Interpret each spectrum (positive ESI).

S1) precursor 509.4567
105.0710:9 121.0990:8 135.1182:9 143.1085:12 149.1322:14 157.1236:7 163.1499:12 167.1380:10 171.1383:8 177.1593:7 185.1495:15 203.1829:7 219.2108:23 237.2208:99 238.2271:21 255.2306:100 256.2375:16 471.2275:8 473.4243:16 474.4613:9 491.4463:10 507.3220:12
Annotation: Ion formula C32H61O4+; adduct and structure open. Likely class: Fatty Acyls. Estimated probability 0.95. Elutes at 430 s.
Peak formulas, by exact mass: m/z 491.4463 C32H59O3+; m/z 255.2306 C16H31O2+; m/z 237.2208 C16H29O+; m/z 219.2108 C16H27+; m/z 171.1383 C10H19O2+; m/z 149.1322 C11H17+; m/z 121.0990 C9H13+; m/z 105.0710 C8H9+

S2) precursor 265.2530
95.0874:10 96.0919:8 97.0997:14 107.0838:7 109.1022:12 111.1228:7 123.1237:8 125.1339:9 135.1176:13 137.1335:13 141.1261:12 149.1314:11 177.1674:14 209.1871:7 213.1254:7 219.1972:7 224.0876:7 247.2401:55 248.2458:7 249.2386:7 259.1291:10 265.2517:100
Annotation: Ion formula C18H33O+; adduct and structure open. Estimated probability 0.96. Elutes at 465 s.
Peak formulas, by exact mass: m/z 265.2517 C18H33O+ precursor; m/z 247.2401 C18H31+; m/z 209.1871 C14H25O+; m/z 149.1314 C11H17+; m/z 141.1261 C9H17O+; m/z 137.1335 C10H17+; m/z 135.1176 C10H15+; m/z 109.1022 C8H13+; m/z 107.0838 C8H11+; m/z 97.0997 C7H13+

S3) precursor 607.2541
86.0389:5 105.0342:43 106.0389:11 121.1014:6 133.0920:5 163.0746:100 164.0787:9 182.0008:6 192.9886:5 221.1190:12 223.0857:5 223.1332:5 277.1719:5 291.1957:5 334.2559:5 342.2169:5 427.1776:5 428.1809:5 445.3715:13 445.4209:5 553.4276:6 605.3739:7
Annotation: Ion formula C34H39O10+; adduct and structure open. This ion alone may not settle the call. Estimated probability 0.94. Elutes at 421 s.
Peak formulas, by exact mass: m/z 427.1776 C24H27O7+; m/z 291.1957 C18H27O3+; m/z 223.1332 C13H19O3+; m/z 163.0746 C10H11O2+; m/z 121.1014 C9H13+; m/z 105.0342 C7H5O+

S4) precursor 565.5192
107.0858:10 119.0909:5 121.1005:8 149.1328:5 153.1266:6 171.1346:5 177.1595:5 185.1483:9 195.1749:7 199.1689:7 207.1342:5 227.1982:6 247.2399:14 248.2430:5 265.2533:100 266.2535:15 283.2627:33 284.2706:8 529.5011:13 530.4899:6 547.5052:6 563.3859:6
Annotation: Ion formula C36H69O4+; adduct and structure open. Estimated probability 1.00. Elutes at 467 s.
Peak formulas, by exact mass: m/z 547.5052 C36H67O3+; m/z 529.5011 C36H65O2+; m/z 283.2627 C18H35O2+; m/z 265.2533 C18H33O+; m/z 247.2399 C18H31+; m/z 227.1982 C14H27O2+; m/z 199.1689 C12H23O2+; m/z 195.1749 C13H23O+; m/z 153.1266 C10H17O+; m/z 149.1328 C11H17+; m/z 121.1005 C9H13+; m/z 107.0858 C8H11+

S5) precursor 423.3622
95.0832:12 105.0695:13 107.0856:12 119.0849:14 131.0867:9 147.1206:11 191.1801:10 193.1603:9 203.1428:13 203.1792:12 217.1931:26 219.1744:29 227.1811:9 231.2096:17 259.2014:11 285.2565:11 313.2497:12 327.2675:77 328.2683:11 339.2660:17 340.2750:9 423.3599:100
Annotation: Ion formula C30H47O+; adduct and structure open. Estimated probability 0.97. Elutes at 508 s.
Peak formulas, by exact mass: m/z 423.3599 C30H47O+ precursor; m/z 339.2660 C24H35O+; m/z 327.2675 C23H35O+; m/z 313.2497 C22H33O+; m/z 285.2565 C21H33+; m/z 259.2014 C18H27O+; m/z 231.2096 C17H27+; m/z 219.1744 C15H23O+; m/z 217.1931 C16H25+; m/z 203.1792 C15H23+; m/z 203.1428 C14H19O+; m/z 191.1801 C14H23+; m/z 119.0849 C9H11+; m/z 107.0856 C8H11+; m/z 105.0695 C8H9+; m/z 95.0832 C7H11+

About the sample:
Species: Homo sapiens
Instrument: maXis
Material: skin swab
Study: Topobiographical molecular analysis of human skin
